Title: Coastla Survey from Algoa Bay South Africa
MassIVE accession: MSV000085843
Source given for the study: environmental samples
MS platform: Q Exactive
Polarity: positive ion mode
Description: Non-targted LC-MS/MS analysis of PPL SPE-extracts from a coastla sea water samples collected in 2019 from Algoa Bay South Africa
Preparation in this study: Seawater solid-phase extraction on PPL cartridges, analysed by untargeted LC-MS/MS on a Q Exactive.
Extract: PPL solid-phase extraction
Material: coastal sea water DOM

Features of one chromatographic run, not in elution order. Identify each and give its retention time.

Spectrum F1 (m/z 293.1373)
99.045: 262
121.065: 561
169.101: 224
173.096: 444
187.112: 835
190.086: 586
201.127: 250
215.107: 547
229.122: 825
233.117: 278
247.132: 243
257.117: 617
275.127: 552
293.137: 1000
Composition C16H21O5+; not identified further. (p = 1.00). It comes off at 4.66 min.
Peak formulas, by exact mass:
- m/z 99.045 C5H7O2+
- m/z 121.065 C8H9O+
- m/z 169.101 C13H13+
- m/z 173.096 C12H13O+
- m/z 187.112 C13H15O+
- m/z 201.127 C14H17O+ loss of C2H4O4
- m/z 215.107 C14H15O2+ loss of C2H6O3
- m/z 229.122 C15H17O2+ loss of CH2O2 + H2O
- m/z 275.127 C16H19O4+ loss of H2O
- m/z 293.137 C16H21O5+ (precursor)

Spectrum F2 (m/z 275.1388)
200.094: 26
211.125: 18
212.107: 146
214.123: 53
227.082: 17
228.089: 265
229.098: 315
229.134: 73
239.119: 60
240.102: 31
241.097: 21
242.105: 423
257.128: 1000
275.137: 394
Ion C15H19N2O3+, likely [M+H]+ of C15H18N2O3; structure open. (p = 0.94). It comes off at 4.75 min.
Peak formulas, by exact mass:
- m/z 212.107 C14H14NO+ loss of CH5NO2
- m/z 214.123 C14H16NO+ loss of CH3NO2
- m/z 228.089 C13H12N2O2+•
- m/z 229.098 C13H13N2O2+ loss of C2H6O
- m/z 229.134 C14H17N2O+ loss of CH2O2
- m/z 239.119 C15H15N2O+ loss of 2 H2O
- m/z 242.105 C14H14N2O2+•
- m/z 257.128 C15H17N2O2+ loss of H2O
- m/z 275.137 C15H19N2O3+ (precursor)

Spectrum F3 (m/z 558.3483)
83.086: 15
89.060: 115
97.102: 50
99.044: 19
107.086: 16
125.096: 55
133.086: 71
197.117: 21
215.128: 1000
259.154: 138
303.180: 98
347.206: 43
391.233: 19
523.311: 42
Ion C25H52NO12+, likely [M+NH4]+ of C25H48O12; structure open. (p = 1.00). It comes off at 6.67 min.
Ranked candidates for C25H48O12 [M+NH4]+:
- O=C(O)CCCCCCCC(=O)OCCOCCOCCOCCOCCOCCOCCOCCO (in silico) 13%
- O=C(CCCCCCCC(=O)OCCOCCOCCOCCO)OCCOCCOCCOCCO (in silico) 9%
- something else 78%
Peak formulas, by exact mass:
- m/z 89.060 C4H9O2+
- m/z 97.102 C7H13+
- m/z 125.096 C8H13O+
- m/z 133.086 C6H13O3+
- m/z 215.128 C11H19O4+
- m/z 259.154 C13H23O5+
- m/z 303.180 C15H27O6+
- m/z 523.311 C25H47O11+ loss of H2O + NH3

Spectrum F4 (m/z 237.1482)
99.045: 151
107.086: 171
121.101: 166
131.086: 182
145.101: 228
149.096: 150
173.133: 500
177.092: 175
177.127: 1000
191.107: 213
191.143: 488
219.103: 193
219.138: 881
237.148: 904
Ion C14H21O3+, likely [M+H]+ of C14H20O3; structure open. (p = 0.92). It comes off at 5.90 min.
Peak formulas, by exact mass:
- m/z 99.045 C5H7O2+
- m/z 107.086 C8H11+
- m/z 121.101 C9H13+
- m/z 131.086 C10H11+
- m/z 145.101 C11H13+ loss of C3H8O3
- m/z 149.096 C10H13O+ loss of C4H8O2
- m/z 173.133 C13H17+ loss of CH2O2 + H2O
- m/z 177.092 C11H13O2+ loss of C3H8O
- m/z 177.127 C12H17O+ loss of C2H4O2
- m/z 191.107 C12H15O2+ loss of C2H6O
- m/z 191.143 C13H19O+ loss of CH2O2
- m/z 219.138 C14H19O2+ loss of H2O
- m/z 237.148 C14H21O3+ (precursor)

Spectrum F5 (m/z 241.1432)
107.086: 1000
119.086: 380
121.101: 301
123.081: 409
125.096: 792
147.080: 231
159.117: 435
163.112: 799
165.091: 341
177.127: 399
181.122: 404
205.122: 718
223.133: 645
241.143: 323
Ion C13H21O4+, likely [M+H]+ of C13H20O4; structure open. (p = 0.86). It comes off at 5.55 min.
Peak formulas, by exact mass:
- m/z 107.086 C8H11+
- m/z 119.086 C9H11+
- m/z 121.101 C9H13+
- m/z 123.081 C8H11O+
- m/z 125.096 C8H13O+
- m/z 147.080 C10H11O+ loss of C3H10O3
- m/z 159.117 C12H15+ loss of CH6O4
- m/z 163.112 C11H15O+ loss of C2H6O3
- m/z 165.091 C10H13O2+ loss of C3H8O2
- m/z 177.127 C12H17O+ loss of CH2O2 + H2O
- m/z 181.122 C11H17O2+ loss of C2H4O2
- m/z 205.122 C13H17O2+ loss of 2 H2O
- m/z 223.133 C13H19O3+ loss of H2O
- m/z 241.143 C13H21O4+ (precursor)

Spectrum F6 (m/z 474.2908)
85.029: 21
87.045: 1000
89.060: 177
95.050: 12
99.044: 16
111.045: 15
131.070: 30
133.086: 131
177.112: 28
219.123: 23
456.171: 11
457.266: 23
Ion C20H44NO11+, likely [M+NH4]+ of C20H40O11; structure open. (p = 1.00). It comes off at 4.79 min.
Ranked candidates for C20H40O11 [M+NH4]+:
- CC(=O)OCCOCCOCCOCCOCCOCCOCCOCCOCCO (in silico) 23%
- something else 77%
Peak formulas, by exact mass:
- m/z 87.045 C4H7O2+
- m/z 89.060 C4H9O2+
- m/z 133.086 C6H13O3+

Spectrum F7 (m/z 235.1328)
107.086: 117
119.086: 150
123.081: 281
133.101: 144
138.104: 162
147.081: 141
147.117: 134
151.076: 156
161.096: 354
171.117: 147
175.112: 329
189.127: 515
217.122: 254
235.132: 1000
Composition C14H19O3+; not identified further. (p = 1.00). It comes off at 6.48 min.
Peak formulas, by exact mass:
- m/z 107.086 C8H11+
- m/z 119.086 C9H11+
- m/z 123.081 C8H11O+
- m/z 133.101 C10H13+
- m/z 147.081 C10H11O+ loss of C4H8O2
- m/z 147.117 C11H15+ loss of C3H4O3
- m/z 151.076 C9H11O2+ loss of C5H8O
- m/z 161.096 C11H13O+ loss of C3H6O2
- m/z 171.117 C13H15+ loss of CH2O2 + H2O
- m/z 175.112 C12H15O+ loss of C2H4O2
- m/z 189.127 C13H17O+ loss of CH2O2
- m/z 217.122 C14H17O2+ loss of H2O
- m/z 235.132 C14H19O3+ (precursor)

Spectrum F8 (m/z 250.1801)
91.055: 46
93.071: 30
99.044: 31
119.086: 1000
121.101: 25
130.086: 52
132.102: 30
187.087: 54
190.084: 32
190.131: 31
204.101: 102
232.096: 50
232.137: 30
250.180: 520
Composition C15H24NO2+; not identified further. (p = 1.00). It comes off at 4.57 min.
Peak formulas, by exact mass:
- m/z 91.055 C7H7+
- m/z 119.086 C9H11+
- m/z 130.086 C6H12NO2+
- m/z 250.180 C15H24NO2+ (precursor)

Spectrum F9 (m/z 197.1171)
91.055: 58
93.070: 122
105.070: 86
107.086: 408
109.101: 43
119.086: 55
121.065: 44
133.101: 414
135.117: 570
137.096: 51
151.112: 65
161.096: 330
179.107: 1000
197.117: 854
[M+H]+ of Loliolide (C11H16O3); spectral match. CC1(C)CC(O)CC2(C)OC(=O)C=C12. It comes off at 4.87 min.
Peak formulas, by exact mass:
- m/z 91.055 C7H7+
- m/z 93.070 C7H9+
- m/z 105.070 C8H9+ loss of C3H8O3
- m/z 107.086 C8H11+ loss of C3H6O3
- m/z 109.101 C8H13+ loss of C3H4O3
- m/z 119.086 C9H11+ loss of C2H6O3
- m/z 121.065 C8H9O+ loss of C3H8O2
- m/z 133.101 C10H13+ loss of CH2O2 + H2O
- m/z 135.117 C10H15+ loss of CH2O3
- m/z 137.096 C9H13O+ loss of C2H4O2
- m/z 151.112 C10H15O+ loss of CH2O2
- m/z 161.096 C11H13O+ loss of 2 H2O
- m/z 179.107 C11H15O2+ loss of H2O
- m/z 197.117 C11H17O3+ (precursor)

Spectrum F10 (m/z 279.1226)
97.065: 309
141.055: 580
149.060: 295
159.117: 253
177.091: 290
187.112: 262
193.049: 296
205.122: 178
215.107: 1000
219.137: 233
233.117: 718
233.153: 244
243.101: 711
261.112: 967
Composition C15H19O5+; not identified further. (p = 1.00). It comes off at 6.37 min.
Peak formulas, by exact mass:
- m/z 97.065 C6H9O+
- m/z 141.055 C7H9O3+
- m/z 149.060 C9H9O2+
- m/z 159.117 C12H15+
- m/z 177.091 C11H13O2+
- m/z 187.112 C13H15O+ loss of C2H4O4
- m/z 193.049 C10H9O4+ loss of C5H10O
- m/z 205.122 C13H17O2+ loss of C2H2O3
- m/z 215.107 C14H15O2+ loss of CH2O2 + H2O
- m/z 233.117 C14H17O3+ loss of CH2O2
- m/z 243.101 C15H15O3+ loss of 2 H2O
- m/z 261.112 C15H17O4+ loss of H2O

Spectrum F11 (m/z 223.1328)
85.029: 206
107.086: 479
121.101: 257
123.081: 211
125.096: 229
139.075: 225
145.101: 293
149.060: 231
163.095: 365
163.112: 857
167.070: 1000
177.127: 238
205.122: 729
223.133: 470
Composition C13H19O3+; not identified further. (p = 1.00). It comes off at 4.65 min.
Peak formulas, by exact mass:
- m/z 85.029 C4H5O2+
- m/z 107.086 C8H11+
- m/z 121.101 C9H13+
- m/z 123.081 C8H11O+
- m/z 125.096 C8H13O+ loss of C5H6O2
- m/z 139.075 C8H11O2+ loss of C5H8O
- m/z 145.101 C11H13+ loss of C2H6O3
- m/z 149.060 C9H9O2+ loss of C4H10O
- m/z 163.112 C11H15O+ loss of C2H4O2
- m/z 167.070 C9H11O3+ loss of C4H8
- m/z 177.127 C12H17O+ loss of CH2O2
- m/z 205.122 C13H17O2+ loss of H2O
- m/z 223.133 C13H19O3+ (precursor)

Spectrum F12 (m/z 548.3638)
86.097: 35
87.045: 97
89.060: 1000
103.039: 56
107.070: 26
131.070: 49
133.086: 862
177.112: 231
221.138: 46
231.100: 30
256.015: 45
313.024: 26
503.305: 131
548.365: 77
Ion C24H54NO12+, likely [M+NH4]+ of C24H50O12; structure open. (p = 0.94). It comes off at 4.28 min.
Ranked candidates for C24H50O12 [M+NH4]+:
- CCOCCOCCOCCOCCOCCOCCOCCOCCOCCOCCOCCO (in silico) 13%
- something else 87%
Peak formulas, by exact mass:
- m/z 87.045 C4H7O2+
- m/z 89.060 C4H9O2+
- m/z 103.039 C4H7O3+
- m/z 131.070 C6H11O3+
- m/z 133.086 C6H13O3+
- m/z 177.112 C8H17O4+
- m/z 221.138 C10H21O5+
- m/z 548.365 C24H54NO12+ (precursor)

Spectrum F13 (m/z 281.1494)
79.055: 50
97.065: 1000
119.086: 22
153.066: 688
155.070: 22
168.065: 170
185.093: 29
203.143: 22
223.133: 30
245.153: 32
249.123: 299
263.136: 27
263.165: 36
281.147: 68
Tentative composition C14H21N2O4+. (p = 0.60). It comes off at 6.52 min.
Peak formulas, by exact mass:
- m/z 79.055 C6H7+
- m/z 97.065 C6H9O+
- m/z 153.066 C7H9N2O2+
- m/z 168.065 C8H10NO3+
- m/z 249.123 C13H17N2O3+ loss of CH4O
- m/z 281.147 C14H21N2O4+ (precursor)

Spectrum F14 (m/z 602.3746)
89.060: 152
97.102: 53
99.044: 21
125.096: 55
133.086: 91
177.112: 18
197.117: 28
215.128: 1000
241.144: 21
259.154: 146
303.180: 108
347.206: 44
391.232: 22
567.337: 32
Ion C27H56NO13+, likely [M+NH4]+ of C27H52O13; structure open. (p = 0.98). It comes off at 6.76 min.
Ranked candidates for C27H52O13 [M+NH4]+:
- O=C(O)CCCCCCCC(=O)OCCOCCOCCOCCOCCOCCOCCOCCOCCO (in silico) 15%
- O=C(CCCCCCCC(=O)OCCOCCOCCOCCOCCO)OCCOCCOCCOCCO (in silico) 7%
- something else 78%
Peak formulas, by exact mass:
- m/z 89.060 C4H9O2+
- m/z 97.102 C7H13+
- m/z 125.096 C8H13O+
- m/z 133.086 C6H13O3+
- m/z 215.128 C11H19O4+
- m/z 259.154 C13H23O5+
- m/z 303.180 C15H27O6+

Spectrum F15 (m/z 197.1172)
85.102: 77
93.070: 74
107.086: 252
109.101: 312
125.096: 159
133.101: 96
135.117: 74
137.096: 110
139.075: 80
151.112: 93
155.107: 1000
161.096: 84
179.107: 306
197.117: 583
Composition C11H17O3+; not identified further. (p = 1.00). It comes off at 5.27 min.
Peak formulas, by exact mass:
- m/z 85.102 C6H13+
- m/z 93.070 C7H9+
- m/z 107.086 C8H11+ loss of C3H6O3
- m/z 109.101 C8H13+ loss of C3H4O3
- m/z 125.096 C8H13O+ loss of C3H4O2
- m/z 133.101 C10H13+ loss of CH2O2 + H2O
- m/z 135.117 C10H15+ loss of CH2O3
- m/z 137.096 C9H13O+ loss of C2H4O2
- m/z 139.075 C8H11O2+ loss of C3H6O
- m/z 151.112 C10H15O+ loss of CH2O2
- m/z 155.107 C9H15O2+ loss of C2H2O
- m/z 161.096 C11H13O+ loss of 2 H2O
- m/z 179.107 C11H15O2+ loss of H2O
- m/z 197.117 C11H17O3+ (precursor)

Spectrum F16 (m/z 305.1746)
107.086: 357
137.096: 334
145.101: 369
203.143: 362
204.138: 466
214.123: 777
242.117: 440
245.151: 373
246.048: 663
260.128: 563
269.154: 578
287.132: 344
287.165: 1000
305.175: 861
Composition C18H25O4+; not identified further. (p = 0.98). It comes off at 5.60 min.
Peak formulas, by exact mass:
- m/z 107.086 C8H11+
- m/z 137.096 C9H13O+
- m/z 145.101 C11H13+
- m/z 203.143 C14H19O+
- m/z 269.154 C18H21O2+ loss of 2 H2O
- m/z 287.165 C18H23O3+ loss of H2O
- m/z 305.175 C18H25O4+ (precursor)

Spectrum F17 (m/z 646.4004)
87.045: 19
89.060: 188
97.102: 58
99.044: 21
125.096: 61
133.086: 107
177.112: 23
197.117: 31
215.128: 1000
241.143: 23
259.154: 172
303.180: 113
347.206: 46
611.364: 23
Ion C29H60NO14+, likely [M+NH4]+ of C29H56O14; structure open. (p = 0.99). It comes off at 6.84 min.
Ranked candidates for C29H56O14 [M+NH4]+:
- O=C(O)CCCCCCCC(=O)OCCOCCOCCOCCOCCOCCOCCOCCOCCOCCO (in silico) 16%
- something else 84%
Peak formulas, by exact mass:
- m/z 89.060 C4H9O2+
- m/z 97.102 C7H13+
- m/z 125.096 C8H13O+
- m/z 133.086 C6H13O3+
- m/z 215.128 C11H19O4+
- m/z 259.154 C13H23O5+
- m/z 303.180 C15H27O6+
- m/z 347.206 C17H31O7+

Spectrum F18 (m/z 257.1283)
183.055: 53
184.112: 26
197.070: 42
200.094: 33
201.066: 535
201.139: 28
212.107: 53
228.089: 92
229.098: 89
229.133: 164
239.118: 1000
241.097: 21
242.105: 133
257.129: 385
Composition C15H17N2O2+; not identified further. (p = 1.00). It comes off at 6.33 min.
Peak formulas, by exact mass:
- m/z 183.055 C11H7N2O+ loss of C4H10O
- m/z 201.066 C11H9N2O2+ loss of C4H8
- m/z 212.107 C14H14NO+ loss of CH3NO
- m/z 229.098 C13H13N2O2+ loss of C2H4
- m/z 229.133 C14H17N2O+ loss of CO
- m/z 239.118 C15H15N2O+ loss of H2O
- m/z 242.105 C14H14N2O2+•
- m/z 257.129 C15H17N2O2+ (precursor)

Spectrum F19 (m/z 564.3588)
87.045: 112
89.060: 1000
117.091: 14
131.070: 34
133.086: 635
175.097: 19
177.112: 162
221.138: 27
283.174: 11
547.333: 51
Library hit: dodecaethylene glycol; C24H50O13; [M+NH4]+; OCCOCCOCCOCCOCCOCCOCCOCCOCCOCCOCCOCCO. It comes off at 4.44 min.
Peak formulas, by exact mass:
- m/z 87.045 C4H7O2+
- m/z 89.060 C4H9O2+ from *CCOCCO
- m/z 117.091 C6H13O2+
- m/z 131.070 C6H11O3+
- m/z 133.086 C6H13O3+ from *CCOCCOCCO
- m/z 175.097 C8H15O4+
- m/z 177.112 C8H17O4+ from *CCOCCOCCOCCO
- m/z 221.138 C10H21O5+ from *CCOCCOCCOCCOCCO
- m/z 547.333 C24H51O13+ loss of NH3

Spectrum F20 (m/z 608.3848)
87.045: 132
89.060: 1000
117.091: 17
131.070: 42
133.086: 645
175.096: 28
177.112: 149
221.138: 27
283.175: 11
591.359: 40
[M+NH4]+ of C26H54O14. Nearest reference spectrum HO-PEG13-OH, OCCOCCOCCOCCOCCOCCOCCOCCOCCOCCOCCOCCOCCO; the fit is partial, so an isomer is as likely. It comes off at 4.60 min.
Peak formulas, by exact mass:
- m/z 87.045 C4H7O2+
- m/z 89.060 C4H9O2+
- m/z 117.091 C6H13O2+
- m/z 133.086 C6H13O3+
- m/z 177.112 C8H17O4+
- m/z 221.138 C10H21O5+

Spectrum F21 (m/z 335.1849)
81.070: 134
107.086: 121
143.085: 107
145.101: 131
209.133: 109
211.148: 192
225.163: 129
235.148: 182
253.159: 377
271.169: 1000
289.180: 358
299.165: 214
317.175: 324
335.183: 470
Ion C19H27O5+, likely [M+H]+ of C19H26O5; structure open. (p = 0.84). It comes off at 6.76 min.
Peak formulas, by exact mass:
- m/z 81.070 C6H9+
- m/z 107.086 C8H11+
- m/z 143.085 C11H11+
- m/z 145.101 C11H13+
- m/z 209.133 C16H17+
- m/z 211.148 C16H19+
- m/z 225.163 C17H21+
- m/z 235.148 C18H19+
- m/z 253.159 C18H21O+ loss of CH6O4
- m/z 271.169 C18H23O2+ loss of CH2O2 + H2O
- m/z 289.180 C18H25O3+ loss of CH2O2
- m/z 299.165 C19H23O3+ loss of 2 H2O
- m/z 317.175 C19H25O4+ loss of H2O
- m/z 335.183 C19H27O5+ (precursor)

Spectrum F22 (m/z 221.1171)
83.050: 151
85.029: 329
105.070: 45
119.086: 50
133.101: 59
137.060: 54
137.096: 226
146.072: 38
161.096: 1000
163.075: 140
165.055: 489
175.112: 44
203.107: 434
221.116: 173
Composition C13H17O3+; not identified further. (p = 1.00). It comes off at 6.53 min.
Peak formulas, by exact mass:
- m/z 83.050 C5H7O+
- m/z 85.029 C4H5O2+
- m/z 105.070 C8H9+
- m/z 119.086 C9H11+
- m/z 133.101 C10H13+ loss of C3H4O3
- m/z 137.060 C8H9O2+ loss of C5H8O
- m/z 137.096 C9H13O+ loss of C4H4O2
- m/z 161.096 C11H13O+ loss of C2H4O2
- m/z 163.075 C10H11O2+ loss of C3H6O
- m/z 165.055 C9H9O3+ loss of C4H8
- m/z 175.112 C12H15O+ loss of CH2O2
- m/z 203.107 C13H15O2+ loss of H2O
- m/z 221.116 C13H17O3+ (precursor)

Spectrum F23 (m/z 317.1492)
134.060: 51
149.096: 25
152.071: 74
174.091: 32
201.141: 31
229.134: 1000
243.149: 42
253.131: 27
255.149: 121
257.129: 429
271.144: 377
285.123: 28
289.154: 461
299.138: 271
Ion C17H21N2O4+, likely [M+H]+ of C17H20N2O4; structure open. (p = 0.85). It comes off at 6.13 min.
Ranked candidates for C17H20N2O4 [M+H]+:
- CCC1=C(C)C(=O)NC1=Cc1[nH]c(C=O)c(CCC(=O)O)c1C (in silico) 11%
- CCC1=C(C)C(=Cc2[nH]c(C=O)c(CCC(=O)O)c2C)NC1=O (in silico) 5%
- something else 84%
Peak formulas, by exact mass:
- m/z 134.060 C8H8NO+
- m/z 152.071 C8H10NO2+
- m/z 229.134 C14H17N2O+ loss of C3H4O3
- m/z 243.149 C15H19N2O+ loss of C2H2O3
- m/z 255.149 C16H19N2O+ loss of CH2O3
- m/z 257.129 C15H17N2O2+ loss of C2H4O2
- m/z 271.144 C16H19N2O2+ loss of CH2O2
- m/z 289.154 C16H21N2O3+ loss of CO

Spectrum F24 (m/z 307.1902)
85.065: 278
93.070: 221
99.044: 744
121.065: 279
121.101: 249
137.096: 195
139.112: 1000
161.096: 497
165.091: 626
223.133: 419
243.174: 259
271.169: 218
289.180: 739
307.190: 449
Composition C18H27O4+; not identified further. (p = 0.98). It comes off at 6.36 min.
Peak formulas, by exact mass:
- m/z 85.065 C5H9O+
- m/z 93.070 C7H9+
- m/z 99.044 C5H7O2+
- m/z 121.065 C8H9O+
- m/z 121.101 C9H13+
- m/z 137.096 C9H13O+
- m/z 139.112 C9H15O+
- m/z 161.096 C11H13O+
- m/z 165.091 C10H13O2+
- m/z 223.133 C13H19O3+ loss of C5H8O
- m/z 243.174 C17H23O+ loss of CH2O2 + H2O
- m/z 271.169 C18H23O2+ loss of 2 H2O
- m/z 289.180 C18H25O3+ loss of H2O
- m/z 307.190 C18H27O4+ (precursor)

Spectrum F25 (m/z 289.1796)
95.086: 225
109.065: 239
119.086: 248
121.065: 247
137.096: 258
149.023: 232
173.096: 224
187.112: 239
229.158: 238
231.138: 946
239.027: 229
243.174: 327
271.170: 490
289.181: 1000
Composition C18H25O3+; not identified further. (p = 0.98). It comes off at 6.38 min.
Peak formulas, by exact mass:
- m/z 95.086 C7H11+
- m/z 109.065 C7H9O+
- m/z 119.086 C9H11+
- m/z 121.065 C8H9O+
- m/z 137.096 C9H13O+
- m/z 149.023 C8H5O3+
- m/z 173.096 C12H13O+
- m/z 187.112 C13H15O+
- m/z 231.138 C15H19O2+ loss of C3H6O
- m/z 271.170 C18H23O2+ loss of H2O
- m/z 289.181 C18H25O3+ (precursor)

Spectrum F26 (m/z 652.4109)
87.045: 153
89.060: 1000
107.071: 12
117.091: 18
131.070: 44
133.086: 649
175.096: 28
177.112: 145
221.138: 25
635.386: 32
Tentative: HO-PEG14-OH (C28H58O15, [M+NH4]+), C(COCCOCCOCCOCCOCCOCCOCCOCCOCCO)OCCOCCOCCOCCO, or a close isomer. It comes off at 4.76 min.
Peak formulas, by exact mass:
- m/z 87.045 C4H7O2+
- m/z 89.060 C4H9O2+
- m/z 117.091 C6H13O2+
- m/z 131.070 C6H11O3+
- m/z 133.086 C6H13O3+
- m/z 175.096 C8H15O4+
- m/z 177.112 C8H17O4+
- m/z 221.138 C10H21O5+
- m/z 635.386 C28H59O15+ loss of NH3

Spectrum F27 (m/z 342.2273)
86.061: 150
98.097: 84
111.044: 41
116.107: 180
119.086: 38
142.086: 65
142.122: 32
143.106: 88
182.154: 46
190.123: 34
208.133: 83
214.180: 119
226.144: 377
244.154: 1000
Composition C18H32NO5+; not identified further. (p = 0.93). It comes off at 6.91 min.
Peak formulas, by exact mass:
- m/z 86.061 C4H8NO+
- m/z 98.097 C6H12N+
- m/z 111.044 C6H7O2+
- m/z 116.107 C6H14NO+
- m/z 142.086 C7H12NO2+
- m/z 143.106 C8H15O2+
- m/z 182.154 C11H20NO+
- m/z 208.133 C12H18NO2+
- m/z 214.180 C12H24NO2+
- m/z 226.144 C12H20NO3+
- m/z 244.154 C12H22NO4+ loss of C6H10O

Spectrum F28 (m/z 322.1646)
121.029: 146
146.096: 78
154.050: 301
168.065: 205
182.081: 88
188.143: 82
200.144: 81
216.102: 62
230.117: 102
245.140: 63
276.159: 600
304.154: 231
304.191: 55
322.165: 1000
Ion C17H24NO5+, likely [M+H]+ of C17H23NO5; structure open. (p = 0.93). It comes off at 5.33 min.
Peak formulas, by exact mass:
- m/z 121.029 C7H5O2+
- m/z 146.096 C10H12N+
- m/z 154.050 C7H8NO3+
- m/z 168.065 C8H10NO3+
- m/z 182.081 C9H12NO3+
- m/z 188.143 C13H18N+
- m/z 200.144 C14H18N+
- m/z 216.102 C13H14NO2+
- m/z 230.117 C14H16NO2+ loss of C3H8O3
- m/z 276.159 C16H22NO3+ loss of CH2O2
- m/z 304.154 C17H22NO4+ loss of H2O
- m/z 322.165 C17H24NO5+ (precursor)

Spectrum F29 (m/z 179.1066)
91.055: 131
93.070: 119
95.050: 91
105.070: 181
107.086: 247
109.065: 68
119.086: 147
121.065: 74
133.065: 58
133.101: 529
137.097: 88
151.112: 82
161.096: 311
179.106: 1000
Composition C11H15O2+; not identified further. (p = 1.00). It comes off at 4.89 min.
Peak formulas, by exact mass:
- m/z 91.055 C7H7+ loss of C4H8O2
- m/z 93.070 C7H9+ loss of C4H6O2
- m/z 95.050 C6H7O+ loss of C5H8O
- m/z 105.070 C8H9+ loss of C3H6O2
- m/z 107.086 C8H11+ loss of C3H4O2
- m/z 109.065 C7H9O+ loss of C4H6O
- m/z 119.086 C9H11+ loss of C2H4O2
- m/z 121.065 C8H9O+ loss of C3H6O
- m/z 133.065 C9H9O+ loss of C2H6O
- m/z 133.101 C10H13+ loss of CH2O2
- m/z 137.097 C9H13O+ loss of C2H2O
- m/z 151.112 C10H15O+ loss of CO
- m/z 161.096 C11H13O+ loss of H2O
- m/z 179.106 C11H15O2+ (precursor)

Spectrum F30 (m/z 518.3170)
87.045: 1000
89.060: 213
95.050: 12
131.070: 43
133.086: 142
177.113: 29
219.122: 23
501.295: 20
Ion C22H48NO12+, likely [M+NH4]+ of C22H44O12; structure open. Likely class: Carboxylic acids and derivatives. (p = 1.00). It comes off at 4.97 min.
Ranked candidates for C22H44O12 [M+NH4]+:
- CC(=O)OCCOCCOCCOCCOCCOCCOCCOCCOCCOCCO (in silico) 21%
- COC(=O)CCOCCOCCOCCOCCOCCOCCOCCOCCOCCO 3%
- something else 76%
Peak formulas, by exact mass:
- m/z 87.045 C4H7O2+
- m/z 89.060 C4H9O2+
- m/z 131.070 C6H11O3+
- m/z 133.086 C6H13O3+

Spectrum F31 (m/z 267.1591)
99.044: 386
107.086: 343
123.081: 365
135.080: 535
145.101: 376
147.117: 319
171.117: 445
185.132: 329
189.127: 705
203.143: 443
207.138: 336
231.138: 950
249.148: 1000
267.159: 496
Composition C15H23O4+; not identified further. (p = 1.00). It comes off at 4.31 min.
Peak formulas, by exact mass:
- m/z 99.044 C5H7O2+
- m/z 107.086 C8H11+
- m/z 123.081 C8H11O+
- m/z 135.080 C9H11O+
- m/z 145.101 C11H13+
- m/z 147.117 C11H15+
- m/z 171.117 C13H15+ loss of C2H8O4
- m/z 185.132 C14H17+ loss of CH6O4
- m/z 189.127 C13H17O+ loss of C2H6O3
- m/z 203.143 C14H19O+ loss of CH2O2 + H2O
- m/z 207.138 C13H19O2+ loss of C2H4O2
- m/z 231.138 C15H19O2+ loss of 2 H2O
- m/z 249.148 C15H21O3+ loss of H2O
- m/z 267.159 C15H23O4+ (precursor)
